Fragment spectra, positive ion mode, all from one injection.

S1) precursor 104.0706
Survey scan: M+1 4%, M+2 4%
58.0655: 999 <C3H8N+ (loss of CH2O2)>
104.0707: 189 <C4H10NO2+ precursor>
60.0810: 148 <C3H10N+ (loss of CO2)>
87.0442: 130 <C4H7O2+ (loss of NH3)>
69.0336: 49 <C4H5O+ (loss of H2O + NH3)>
86.0602: 30
80.0256: 15
86.0455: 14
85.8973: 14
Call: Likely formula C4H9NO2 ([M+H]+, ion C4H10NO2+). Confidence 0.86. Retention time: 1108 s. Energy setting: 53.

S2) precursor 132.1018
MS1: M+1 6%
70.0654: 999 <C4H8N+ (loss of C2H6O2)>
87.1000: 650
92.0023: 258
86.0966: 230 <C5H12N+ (loss of CH2O2)>
Call: Composition C6H14NO2+; not identified further. Confidence 0.99. Retention time: 1108 s. Energy setting: 53.
Possible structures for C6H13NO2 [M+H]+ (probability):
  tert-leucine, CC(C)(C)C(N)C(=O)O, p=0.25
  something else, p=0.75

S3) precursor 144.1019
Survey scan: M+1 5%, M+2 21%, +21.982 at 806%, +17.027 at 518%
84.0808: 999 <C5H10N+ (loss of C2H4O2)>
144.1027: 324 <C7H14NO2+ precursor>
98.0968: 243 <C6H12N+ (loss of CH2O2)>
92.0035: 210
109.1466: 103
125.9776: 93
56.0637: 89
Call: Composition C7H14NO2+; not identified further. Confidence 0.98. Retention time: 1108 s. Energy setting: 53.

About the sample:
Species: Mus musculus
MS platform: Thermo Q Exactive Orbitrap
This injection: dose: 3 µg per mouse; material: duodenum intestinal content; time: 4 h after injection; treatment: intracerebroventricular leptin; chromatography: HILIC; Merck SeQuant ZIC-HILIC (150 x 2.1 mm, 5 µm); treatment group: Leptin
Study: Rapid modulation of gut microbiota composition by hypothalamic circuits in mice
